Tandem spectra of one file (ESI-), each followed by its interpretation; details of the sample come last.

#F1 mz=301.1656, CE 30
++ (10–30 %): 87.009 [C3H3O3-],121.029 [C7H5O2-],258.149
+++ (> 30 %): 59.014 [C2H3O2-],301.167 [C15H25O6- (precursor)]
Assignment: The ion is C15H25O6-. RT 5.5 min.

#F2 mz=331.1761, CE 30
+ (≤ 10 %): 188.813
++ (10–30 %): 87.009 [C3H3O3-],271.118 [C13H19O6-],331.178 [C16H27O7- (precursor)]
+++ (> 30 %): 59.014 [C2H3O2-]
Assignment: The ion is C16H27O7-. RT 5.4 min.

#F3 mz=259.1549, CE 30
++ (10–30 %): 73.029 [C3H5O2-],99.045 [C5H7O2-],111.082 [C7H11O-],143.070 [C7H11O3-],259.153 [C13H23O5- (precursor)]
+++ (> 30 %): 59.014 [C2H3O2-],87.009 [C3H3O3-]
Assignment: The ion is C13H23O5-. RT 5.3 min.

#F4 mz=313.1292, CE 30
++ (10–30 %): 60.049,104.999,139.996,268.230
+++ (> 30 %): 59.014 [C2H3O2-],91.022
Assignment: The ion is C15H21O7-. This ion alone may not settle the call. RT 5.5 min.

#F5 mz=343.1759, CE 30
++ (10–30 %): 51.940,120.075
+++ (> 30 %): 59.014 [C2H3O2-],73.029 [C3H5O2-],87.009 [C3H3O3-]
Assignment: The ion is C17H27O7-. RT 5.4 min.

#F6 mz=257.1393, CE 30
++ (10–30 %): 137.061 [C8H9O2-],155.072 [C8H11O3-],217.215
+++ (> 30 %): 87.009 [C3H3O3-],153.092 [C9H13O2-],213.112 [C11H17O4-],257.140 [C13H21O5- (precursor)]
Assignment: The ion is C13H21O5-. RT 5.4 min.

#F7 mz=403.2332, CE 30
++ (10–30 %): 57.035 [C3H5O-],91.112,99.045 [C5H7O2-],110.114,113.061 [C6H9O2-],281.061
+++ (> 30 %): 59.014 [C2H3O2-],87.009 [C3H3O3-]
Assignment: The ion is C20H35O8-. RT 5.4 min.

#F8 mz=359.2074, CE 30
++ (10–30 %): 99.046 [C5H7O2-],111.905,113.060 [C6H9O2-],180.106,180.139
+++ (> 30 %): 59.014 [C2H3O2-]
Assignment: The ion is C18H31O7-. RT 5.3 min.

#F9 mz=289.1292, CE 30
++ (10–30 %): 99.046,113.061 [C6H9O2-],289.131 [C13H21O7- (precursor)]
+++ (> 30 %): 59.014 [C2H3O2-]
Assignment: The ion is C13H21O7-. RT 5.4 min.

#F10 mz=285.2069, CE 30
++ (10–30 %): 147.960
+++ (> 30 %): 59.014 [C2H3O2-],121.030 [C7H5O2-],176.061,285.207 [C16H29O4- (precursor)]
Assignment: The ion is C16H29O4-. RT 5.4 min.

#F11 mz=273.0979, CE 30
++ (10–30 %): 57.035 [C3H5O-],73.067,86.083,110.118,125.097 [C8H13O-],169.088 [C9H13O3-]
+++ (> 30 %): 59.014 [C2H3O2-],87.009 [C3H3O3-],213.077 [C10H13O5-],273.099 [C12H17O7- (precursor)]
Assignment: The ion is C12H17O7-. RT 5.5 min.

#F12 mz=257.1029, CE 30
++ (10–30 %): 59.082,83.992
+++ (> 30 %): 52.898,57.035 [C3H5O-],87.009 [C3H3O3-],153.093 [C9H13O2-],155.071 [C8H11O3-],213.113 [C11H17O4-],257.104 [C12H17O6- (precursor)]
Assignment: The ion is C12H17O6-. RT 5.4 min.

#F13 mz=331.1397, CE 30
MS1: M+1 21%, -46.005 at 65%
+ (≤ 10 %): 89.068,113.061 [C6H9O2-]
++ (10–30 %): 87.009 [C3H3O3-],271.119 [C13H19O6-]
+++ (> 30 %): 59.014 [C2H3O2-]
Assignment: The ion is C15H23O8-. RT 5.3 min.

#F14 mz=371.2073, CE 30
+++ (> 30 %): 59.014 [C2H3O2-],87.009 [C3H3O3-],146.168,189.140
Assignment: The ion is C19H31O7-. RT 5.4 min.

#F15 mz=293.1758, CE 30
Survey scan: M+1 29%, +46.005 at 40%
+++ (> 30 %): 64.971,118.916,190.141,193.161 [C13H21O-],249.187 [C16H25O2-],293.172
Assignment: The ion is C17H25O4-. RT 5.4 min.

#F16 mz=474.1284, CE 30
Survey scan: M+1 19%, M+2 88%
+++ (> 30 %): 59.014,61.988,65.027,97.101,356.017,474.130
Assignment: No annotation. RT 5.4 min.

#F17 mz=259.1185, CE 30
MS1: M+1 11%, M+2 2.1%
++ (10–30 %): 73.030 [C3H5O2-],122.108,153.093,173.150
+++ (> 30 %): 59.014 [C2H3O2-],87.009 [C3H3O3-],259.119 [C12H19O6- (precursor)]
Assignment: The ion is C12H19O6-. RT 5.4 min.

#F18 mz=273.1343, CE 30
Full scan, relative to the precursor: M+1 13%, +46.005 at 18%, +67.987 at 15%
++ (10–30 %): 53.033,57.035 [C3H5O-],199.203,249.200
+++ (> 30 %): 59.014 [C2H3O2-],87.009 [C3H3O3-],213.077 [C10H13O5-],273.136 [C13H21O6- (precursor)]
Assignment: The ion is C13H21O6-. RT 5.5 min.

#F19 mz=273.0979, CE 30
++ (10–30 %): 52.948,73.909,79.875,139.078,169.089
+++ (> 30 %): 59.014 [C2H3O2-],87.009 [C3H3O3-],213.077 [C10H13O5-],273.098 [C12H17O7- (precursor)]
Assignment: The ion is C12H17O7-. RT 5.4 min.

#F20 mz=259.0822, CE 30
++ (10–30 %): 57.035 [C3H5O-],99.045 [C5H7O2-],111.082 [C7H11O-],188.950
+++ (> 30 %): 59.014 [C2H3O2-],87.009 [C3H3O3-]
Assignment: The ion is C11H15O7-. RT 5.4 min.

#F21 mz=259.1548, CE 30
++ (10–30 %): 99.045 [C5H7O2-],110.011,111.082 [C7H11O-],113.963,145.049,177.787
+++ (> 30 %): 59.014 [C2H3O2-],87.009 [C3H3O3-],143.071 [C7H11O3-],259.156 [C13H23O5- (precursor)]
Assignment: The ion is C13H23O5-. RT 5.4 min.

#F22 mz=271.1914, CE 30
+++ (> 30 %): 59.014 [C2H3O2-],87.009 [C3H3O3-],227.128 [C12H19O4-],271.192 [C15H27O4- (precursor)]
Assignment: The ion is C15H27O4-. RT 5.5 min.

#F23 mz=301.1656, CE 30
++ (10–30 %): 87.045 [C4H7O2-],113.061 [C6H9O2-]
+++ (> 30 %): 59.014 [C2H3O2-],87.009 [C3H3O3-],301.165 [C15H25O6- (precursor)]
Assignment: The ion is C15H25O6-. RT 5.4 min.

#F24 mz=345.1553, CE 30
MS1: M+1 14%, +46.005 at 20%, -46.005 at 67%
++ (10–30 %): 87.009 [C3H3O3-]
+++ (> 30 %): 57.034 [C3H5O-],59.014 [C2H3O2-],345.156 [C16H25O8- (precursor)]
Assignment: The ion is C16H25O8-. RT 5.5 min.

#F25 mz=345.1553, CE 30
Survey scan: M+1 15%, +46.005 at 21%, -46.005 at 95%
++ (10–30 %): 68.880,97.065 [C6H9O-],113.061 [C6H9O2-]
+++ (> 30 %): 59.014 [C2H3O2-],87.009 [C3H3O3-],345.155 [C16H25O8- (precursor)]
Assignment: Best ion formula, uncertain: C16H25O8-. RT 5.4 min.

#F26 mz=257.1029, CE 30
+++ (> 30 %): 51.990,57.034 [C3H5O-],59.014 [C2H3O2-],87.009 [C3H3O3-],137.060 [C8H9O2-],153.093 [C9H13O2-],155.072 [C8H11O3-],251.270,257.104 [C12H17O6- (precursor)]
Assignment: The ion is C12H17O6-. RT 5.5 min.

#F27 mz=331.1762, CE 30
+ (≤ 10 %): 57.035 [C3H5O-]
++ (10–30 %): 87.009 [C3H3O3-],271.119 [C13H19O6-]
+++ (> 30 %): 59.014 [C2H3O2-]
Assignment: The ion is C16H27O7-. RT 5.5 min.

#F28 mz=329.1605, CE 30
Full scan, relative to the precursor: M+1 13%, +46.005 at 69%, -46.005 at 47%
++ (10–30 %): 57.035 [C3H5O-],73.030 [C3H5O2-],89.911
+++ (> 30 %): 59.014 [C2H3O2-],87.009 [C3H3O3-],97.067 [C6H9O-],329.162 [C16H25O7- (precursor)]
Assignment: The ion is C16H25O7-. RT 5.4 min.

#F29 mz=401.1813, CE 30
++ (10–30 %): 113.062 [C6H9O2-],204.252,306.181
+++ (> 30 %): 59.014 [C2H3O2-]
Assignment: The ion is C19H29O9-. RT 5.5 min.

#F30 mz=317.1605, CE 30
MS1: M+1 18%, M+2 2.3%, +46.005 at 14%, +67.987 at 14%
++ (10–30 %): 57.035 [C3H5O-],113.061 [C6H9O2-],143.071 [C7H11O3-]
+++ (> 30 %): 59.014 [C2H3O2-],87.009 [C3H3O3-],99.045 [C5H7O2-],317.159 [C15H25O7- (precursor)]
Assignment: The ion is C15H25O7-. RT 5.4 min.

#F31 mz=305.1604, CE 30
++ (10–30 %): 113.061 [C6H9O2-],281.047
+++ (> 30 %): 59.014 [C2H3O2-],141.017
Assignment: The ion is C14H25O7-. This ion alone may not settle the call. RT 5.3 min.

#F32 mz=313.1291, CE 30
++ (10–30 %): 91.022,96.078,203.193,293.199
+++ (> 30 %): 59.014 [C2H3O2-]
Assignment: The ion is C15H21O7-. This ion alone may not settle the call. RT 5.4 min.

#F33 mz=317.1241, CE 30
++ (10–30 %): 208.055
+++ (> 30 %): 57.035 [C3H5O-],59.014 [C2H3O2-],87.009 [C3H3O3-],99.045 [C5H7O2-]
Assignment: The ion is C14H21O8-. RT 5.5 min.

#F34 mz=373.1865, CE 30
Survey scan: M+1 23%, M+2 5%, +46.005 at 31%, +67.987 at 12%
++ (10–30 %): 87.009 [C3H3O3-],89.955,142.045,313.167
+++ (> 30 %): 59.014 [C2H3O2-]
Assignment: The ion is C18H29O8-. RT 5.5 min.

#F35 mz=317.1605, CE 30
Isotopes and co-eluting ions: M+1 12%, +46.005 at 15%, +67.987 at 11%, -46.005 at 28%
++ (10–30 %): 57.035 [C3H5O-],89.062,97.065 [C6H9O-],113.061 [C6H9O2-],133.112
+++ (> 30 %): 59.014 [C2H3O2-],87.009 [C3H3O3-],99.045 [C5H7O2-],317.160 [C15H25O7- (precursor)]
Assignment: The ion is C15H25O7-. RT 5.3 min.

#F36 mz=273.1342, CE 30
++ (10–30 %): 50.968,143.071 [C7H11O3-],266.760
+++ (> 30 %): 59.014 [C2H3O2-],87.009 [C3H3O3-],213.077 [C10H13O5-],273.135 [C13H21O6- (precursor)]
Assignment: The ion is C13H21O6-. RT 5.4 min.

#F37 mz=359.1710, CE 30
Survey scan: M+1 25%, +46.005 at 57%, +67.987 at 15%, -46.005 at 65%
++ (10–30 %): 87.009 [C3H3O3-],87.046 [C4H7O2-],113.061 [C6H9O2-],130.846,186.062,269.820
+++ (> 30 %): 59.014 [C2H3O2-]
Assignment: The ion is C17H27O8-. RT 5.5 min.

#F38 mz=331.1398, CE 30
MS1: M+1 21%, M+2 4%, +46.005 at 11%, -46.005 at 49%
+ (≤ 10 %): 57.035 [C3H5O-],87.009 [C3H3O3-],113.061 [C6H9O2-],168.072
++ (10–30 %): 271.119 [C13H19O6-]
+++ (> 30 %): 59.014 [C2H3O2-]
Assignment: The ion is C15H23O8-. RT 5.4 min.

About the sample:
Organism: Caenorhabditis elegans
Mass spectrometer: Thermo Orbitrap ID-X Tribrid
Method: negative mode lipidomics, C18
Medium: NGM plates with OP50, 51 mM NaCl
Time: day 1 adult
Genotype: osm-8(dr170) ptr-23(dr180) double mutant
Material: whole worms (day 1 adults)
Sample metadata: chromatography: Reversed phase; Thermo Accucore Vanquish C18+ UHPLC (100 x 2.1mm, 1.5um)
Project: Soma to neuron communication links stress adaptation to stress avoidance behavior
